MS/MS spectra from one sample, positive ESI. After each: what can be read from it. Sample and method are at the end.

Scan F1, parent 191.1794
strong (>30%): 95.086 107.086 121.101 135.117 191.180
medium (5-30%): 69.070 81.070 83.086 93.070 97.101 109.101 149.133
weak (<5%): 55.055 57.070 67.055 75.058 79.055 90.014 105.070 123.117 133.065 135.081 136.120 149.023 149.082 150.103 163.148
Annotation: Ion formula C14H23+; adduct and structure open. Confidence 1.00. Retention 457 s.
Fragment ions: 55.055 C4H7+ (C10H16 lost); 69.070 C5H9+ (C9H14 lost); 79.055 C6H7+ (C8H16 lost); 81.070 C6H9+ (C8H14 lost); 83.086 C6H11+ (C8H12 lost); 93.070 C7H9+ (C7H14 lost); 95.086 C7H11+ (C7H12 lost); 97.101 C7H13+ (C7H10 lost); 105.070 C8H9+ (C6H14 lost); 107.086 C8H11+ (C6H12 lost); 109.101 C8H13+ (C6H10 lost); 121.101 C9H13+ (C5H10 lost); 123.117 C9H15+ (C5H8 lost); 135.117 C10H15+ (C4H8 lost); 149.133 C11H17+ (C3H6 lost); 163.148 C12H19+ (C2H4 lost); 191.180 C14H23+ (precursor)

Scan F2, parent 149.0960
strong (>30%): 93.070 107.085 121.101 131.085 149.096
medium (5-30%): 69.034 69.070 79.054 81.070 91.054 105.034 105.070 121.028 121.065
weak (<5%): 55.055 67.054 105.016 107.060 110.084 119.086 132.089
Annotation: Ion formula C10H13O+; adduct and structure open. Confidence 1.00. Retention 383 s.
Fragment ions: 69.034 C4H5O+ (C6H8 lost); 69.070 C5H9+ (C5H4O lost); 79.054 C6H7+ (C4H6O lost); 81.070 C6H9+ (C4H4O lost); 91.054 C7H7+ (C3H6O lost); 93.070 C7H9+ (C3H4O lost); 105.034 C7H5O+ (C3H8 lost); 105.070 C8H9+ (C2H4O lost); 107.085 C8H11+ (C2H2O lost); 119.086 C9H11+ (CH2O lost); 121.065 C8H9O+ (C2H4 lost); 121.101 C9H13+ (CO lost); 131.085 C10H11+ (H2O lost); 149.096 C10H13O+ (precursor)

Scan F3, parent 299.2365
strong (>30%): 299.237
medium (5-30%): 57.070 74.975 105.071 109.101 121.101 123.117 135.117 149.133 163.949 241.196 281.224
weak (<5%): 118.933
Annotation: Ion formula C21H31O+; adduct and structure open. Confidence 0.99. Retention 390 s.
Fragment ions: 57.070 C4H9+; 105.071 C8H9+ (C13H22O lost); 109.101 C8H13+ (C13H18O lost); 121.101 C9H13+ (C12H18O lost); 123.117 C9H15+ (C12H16O lost); 135.117 C10H15+ (C11H16O lost); 149.133 C11H17+ (C10H14O lost); 299.237 C21H31O+ (precursor)

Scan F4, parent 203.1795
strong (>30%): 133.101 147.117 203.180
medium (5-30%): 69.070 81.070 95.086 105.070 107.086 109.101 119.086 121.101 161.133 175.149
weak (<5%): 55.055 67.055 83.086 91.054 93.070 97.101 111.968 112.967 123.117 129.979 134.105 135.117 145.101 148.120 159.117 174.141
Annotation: Ion formula C15H23+; adduct and structure open. Confidence 1.00. Retention 459 s.
Fragment ions: 55.055 C4H7+ (C11H16 lost); 67.055 C5H7+ (C10H16 lost); 69.070 C5H9+ (C10H14 lost); 81.070 C6H9+ (C9H14 lost); 83.086 C6H11+ (C9H12 lost); 91.054 C7H7+ (C8H16 lost); 93.070 C7H9+ (C8H14 lost); 95.086 C7H11+ (C8H12 lost); 97.101 C7H13+ (C8H10 lost); 105.070 C8H9+ (C7H14 lost); 107.086 C8H11+ (C7H12 lost); 109.101 C8H13+ (C7H10 lost); 119.086 C9H11+ (C6H12 lost); 121.101 C9H13+ (C6H10 lost); 123.117 C9H15+ (C6H8 lost); 133.101 C10H13+ (C5H10 lost); 147.117 C11H15+ (C4H8 lost); 161.133 C12H17+ (C3H6 lost); 175.149 C13H19+ (C2H4 lost); 203.180 C15H23+ (precursor)

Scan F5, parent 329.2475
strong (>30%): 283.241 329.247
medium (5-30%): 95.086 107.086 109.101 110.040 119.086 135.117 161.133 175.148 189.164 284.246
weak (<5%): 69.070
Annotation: Ion formula C22H33O2+; adduct and structure open. Confidence 1.00. Retention 449 s.
Fragment ions: 69.070 C5H9+; 95.086 C7H11+; 107.086 C8H11+; 109.101 C8H13+; 119.086 C9H11+; 135.117 C10H15+ (C12H18O2 lost); 161.133 C12H17+ (C10H16O2 lost); 175.148 C13H19+ (C9H14O2 lost); 189.164 C14H21+ (C8H12O2 lost); 283.241 C21H31+ (CH2O2 lost); 329.247 C22H33O2+ (precursor)

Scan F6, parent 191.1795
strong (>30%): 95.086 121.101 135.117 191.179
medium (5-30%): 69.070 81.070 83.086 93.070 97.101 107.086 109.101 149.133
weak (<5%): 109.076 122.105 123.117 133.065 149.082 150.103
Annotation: Ion formula C14H23+; adduct and structure open. Confidence 1.00. Retention 447 s.
Fragment ions: 69.070 C5H9+ (C9H14 lost); 81.070 C6H9+ (C8H14 lost); 83.086 C6H11+ (C8H12 lost); 93.070 C7H9+ (C7H14 lost); 95.086 C7H11+ (C7H12 lost); 97.101 C7H13+ (C7H10 lost); 107.086 C8H11+ (C6H12 lost); 109.101 C8H13+ (C6H10 lost); 121.101 C9H13+ (C5H10 lost); 123.117 C9H15+ (C5H8 lost); 135.117 C10H15+ (C4H8 lost); 149.133 C11H17+ (C3H6 lost); 191.179 C14H23+ (precursor)

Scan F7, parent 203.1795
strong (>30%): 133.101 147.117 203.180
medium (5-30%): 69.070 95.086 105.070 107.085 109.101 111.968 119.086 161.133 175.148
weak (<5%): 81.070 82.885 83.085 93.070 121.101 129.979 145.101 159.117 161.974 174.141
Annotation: Ion formula C15H23+; adduct and structure open. Confidence 1.00. Retention 448 s.
Fragment ions: 69.070 C5H9+ (C10H14 lost); 81.070 C6H9+ (C9H14 lost); 93.070 C7H9+ (C8H14 lost); 95.086 C7H11+ (C8H12 lost); 105.070 C8H9+ (C7H14 lost); 107.085 C8H11+ (C7H12 lost); 109.101 C8H13+ (C7H10 lost); 119.086 C9H11+ (C6H12 lost); 121.101 C9H13+ (C6H10 lost); 133.101 C10H13+ (C5H10 lost); 145.101 C11H13+ (C4H10 lost); 147.117 C11H15+ (C4H8 lost); 161.133 C12H17+ (C3H6 lost); 175.148 C13H19+ (C2H4 lost); 203.180 C15H23+ (precursor)

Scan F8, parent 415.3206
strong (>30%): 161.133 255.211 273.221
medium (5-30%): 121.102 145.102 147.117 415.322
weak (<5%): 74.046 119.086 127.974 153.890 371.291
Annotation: Ion formula C27H43O3+; adduct and structure open. Confidence 1.00. Retention 399 s.
Fragment ions: 119.086 C9H11+; 121.102 C9H13+; 147.117 C11H15+; 161.133 C12H17+; 255.211 C19H27+ (C8H16O3 lost); 273.221 C19H29O+ (C8H14O2 lost); 415.322 C27H43O3+ (precursor)

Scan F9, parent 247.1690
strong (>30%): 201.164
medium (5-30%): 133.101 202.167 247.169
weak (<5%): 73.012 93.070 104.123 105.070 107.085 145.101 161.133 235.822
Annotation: Ion formula C16H23O2+; adduct and structure open. Confidence 1.00. Retention 458 s.
Fragment ions: 133.101 C10H13+ (C6H10O2 lost); 201.164 C15H21+ (CH2O2 lost); 247.169 C16H23O2+ (precursor)

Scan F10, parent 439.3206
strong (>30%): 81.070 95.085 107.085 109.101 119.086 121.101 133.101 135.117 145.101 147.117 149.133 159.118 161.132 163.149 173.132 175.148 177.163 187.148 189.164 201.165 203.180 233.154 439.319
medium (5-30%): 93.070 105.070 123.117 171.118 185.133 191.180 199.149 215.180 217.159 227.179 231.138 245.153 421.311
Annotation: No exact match. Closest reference: 3-Hydroxy-11-ursen-28,13-olide, CC1CCC23CCC4(C)C5(C)CCC6C(C)(C)C(O)CCC6(C)C5C=CC4(OC2=O)C3C1C ([M+H-H2O]+ 437.3414), shifted by +1.9793 (+O -CH2). Ion formula C29H43O3+. The scaffold is a hypothesis. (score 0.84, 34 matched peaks). Retention 378 s.
Fragment ions: 81.070 C6H9+; 93.070 C7H9+; 95.085 C7H11+; 105.070 C8H9+; 107.085 C8H11+; 109.101 C8H13+; 119.086 C9H11+; 121.101 C9H13+; 123.117 C9H15+; 133.101 C10H13+; 135.117 C10H15+; 145.101 C11H13+; 147.117 C11H15+; 149.133 C11H17+; 159.118 C12H15+; 161.132 C12H17+; 163.149 C12H19+; 171.118 C13H15+; 173.132 C13H17+; 175.148 C13H19+; 177.163 C13H21+; 185.133 C14H17+; 187.148 C14H19+; 189.164 C14H21+; 201.165 C15H21+; 203.180 C15H23+; 215.180 C16H23+; 217.159 C15H21O+; 231.138 C15H19O2+; 439.319 C29H43O3+ (precursor)

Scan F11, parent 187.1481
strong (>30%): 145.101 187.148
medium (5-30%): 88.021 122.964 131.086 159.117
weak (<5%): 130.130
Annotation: Ion formula C14H19+; adduct and structure open. Confidence 1.00. Retention 420 s.
Fragment ions: 131.086 C10H11+ (C4H8 lost); 145.101 C11H13+ (C3H6 lost); 159.117 C12H15+ (C2H4 lost); 187.148 C14H19+ (precursor)

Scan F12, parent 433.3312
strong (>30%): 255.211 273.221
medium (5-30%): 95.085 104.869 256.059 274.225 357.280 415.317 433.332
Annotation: Ion formula C27H45O4+; adduct and structure open. Class: Prenol lipids. Confidence 1.00. Retention 420 s.
Fragment ions: 95.085 C7H11+; 255.211 C19H27+ (C8H18O4 lost); 273.221 C19H29O+ (C8H16O3 lost); 357.280 C24H37O2+ (C3H8O2 lost); 433.332 C27H45O4+ (precursor)

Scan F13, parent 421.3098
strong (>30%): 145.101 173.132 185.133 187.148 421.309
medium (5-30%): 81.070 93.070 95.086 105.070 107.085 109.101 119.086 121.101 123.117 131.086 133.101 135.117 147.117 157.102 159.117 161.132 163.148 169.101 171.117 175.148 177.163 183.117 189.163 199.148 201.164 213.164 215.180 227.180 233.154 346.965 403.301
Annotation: Ion formula C29H41O2+; adduct and structure open. Confidence 0.99. Retention 378 s.
Fragment ions: 81.070 C6H9+; 93.070 C7H9+; 95.086 C7H11+; 105.070 C8H9+; 107.085 C8H11+; 109.101 C8H13+; 119.086 C9H11+; 121.101 C9H13+; 123.117 C9H15+; 131.086 C10H11+; 133.101 C10H13+; 135.117 C10H15+; 145.101 C11H13+; 147.117 C11H15+; 157.102 C12H13+; 159.117 C12H15+; 161.132 C12H17+; 163.148 C12H19+; 169.101 C13H13+; 171.117 C13H15+; 173.132 C13H17+; 175.148 C13H19+; 177.163 C13H21+; 183.117 C14H15+; 185.133 C14H17+; 187.148 C14H19+; 189.163 C14H21+; 199.148 C15H19+; 201.164 C15H21+; 213.164 C16H21+; 215.180 C16H23+; 227.180 C17H23+ (C12H18O2 lost); 233.154 C15H21O2+ (C14H20 lost); 403.301 C29H39O+ (H2O lost); 421.309 C29H41O2+ (precursor)

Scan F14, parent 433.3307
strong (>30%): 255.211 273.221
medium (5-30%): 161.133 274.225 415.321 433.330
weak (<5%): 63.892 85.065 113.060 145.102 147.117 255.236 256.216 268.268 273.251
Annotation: Ion formula C27H45O4+; adduct and structure open. Confidence 1.00. Retention 398 s.
Fragment ions: 161.133 C12H17+; 255.211 C19H27+ (C8H18O4 lost); 273.221 C19H29O+ (C8H16O3 lost); 415.321 C27H43O3+ (H2O lost); 433.330 C27H45O4+ (precursor)

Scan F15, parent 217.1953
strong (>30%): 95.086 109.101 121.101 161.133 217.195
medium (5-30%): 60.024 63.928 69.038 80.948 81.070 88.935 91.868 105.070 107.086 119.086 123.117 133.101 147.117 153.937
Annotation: Ion formula C16H25+; adduct and structure open. Confidence 1.00. Retention 450 s.
Fragment ions: 81.070 C6H9+ (C10H16 lost); 95.086 C7H11+ (C9H14 lost); 105.070 C8H9+ (C8H16 lost); 107.086 C8H11+ (C8H14 lost); 109.101 C8H13+ (C8H12 lost); 119.086 C9H11+ (C7H14 lost); 121.101 C9H13+ (C7H12 lost); 123.117 C9H15+ (C7H10 lost); 133.101 C10H13+ (C6H12 lost); 147.117 C11H15+ (C5H10 lost); 161.133 C12H17+ (C4H8 lost); 217.195 C16H25+ (precursor)

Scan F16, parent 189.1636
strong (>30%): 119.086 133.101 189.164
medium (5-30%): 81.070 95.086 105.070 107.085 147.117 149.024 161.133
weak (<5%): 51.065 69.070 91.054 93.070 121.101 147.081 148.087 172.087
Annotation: Ion formula C14H21+; adduct and structure open. Confidence 1.00. Retention 380 s.
Fragment ions: 69.070 C5H9+ (C9H12 lost); 81.070 C6H9+ (C8H12 lost); 91.054 C7H7+ (C7H14 lost); 93.070 C7H9+ (C7H12 lost); 95.086 C7H11+ (C7H10 lost); 105.070 C8H9+ (C6H12 lost); 107.085 C8H11+ (C6H10 lost); 119.086 C9H11+ (C5H10 lost); 121.101 C9H13+ (C5H8 lost); 133.101 C10H13+ (C4H8 lost); 147.117 C11H15+ (C3H6 lost); 161.133 C12H17+ (C2H4 lost); 189.164 C14H21+ (precursor)

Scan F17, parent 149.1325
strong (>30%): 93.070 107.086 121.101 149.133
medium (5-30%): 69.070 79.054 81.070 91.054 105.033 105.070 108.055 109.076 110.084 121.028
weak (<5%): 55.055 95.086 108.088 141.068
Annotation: Ion formula C11H17+; adduct and structure open. Confidence 1.00. Retention 460 s.
Fragment ions: 55.055 C4H7+ (C7H10 lost); 69.070 C5H9+ (C6H8 lost); 79.054 C6H7+ (C5H10 lost); 81.070 C6H9+ (C5H8 lost); 91.054 C7H7+ (C4H10 lost); 93.070 C7H9+ (C4H8 lost); 95.086 C7H11+ (C4H6 lost); 105.070 C8H9+ (C3H8 lost); 107.086 C8H11+ (C3H6 lost); 121.101 C9H13+ (C2H4 lost); 149.133 C11H17+ (precursor)

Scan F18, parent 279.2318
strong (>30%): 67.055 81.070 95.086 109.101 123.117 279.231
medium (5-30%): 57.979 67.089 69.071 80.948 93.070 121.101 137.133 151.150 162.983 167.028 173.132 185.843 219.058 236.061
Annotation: Ion formula C18H31O2+; adduct and structure open. Confidence 1.00. Retention 446 s.
Fragment ions: 67.055 C5H7+; 69.071 C5H9+; 81.070 C6H9+ (C12H22O2 lost); 93.070 C7H9+ (C11H22O2 lost); 95.086 C7H11+ (C11H20O2 lost); 109.101 C8H13+ (C10H18O2 lost); 121.101 C9H13+ (C9H18O2 lost); 123.117 C9H15+ (C9H16O2 lost); 137.133 C10H17+ (C8H14O2 lost); 279.231 C18H31O2+ (precursor)

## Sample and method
Sample origin: Rattus
Instrument: Q Exactive
Preparation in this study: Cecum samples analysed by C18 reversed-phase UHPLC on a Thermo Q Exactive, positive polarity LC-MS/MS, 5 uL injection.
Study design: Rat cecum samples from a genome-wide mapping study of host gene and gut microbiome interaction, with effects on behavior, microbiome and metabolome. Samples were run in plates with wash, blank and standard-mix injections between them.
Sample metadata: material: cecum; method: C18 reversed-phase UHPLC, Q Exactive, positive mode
Data set: SEED - Rat Cecum
Keywords: SEED, CMI, rat, cecum
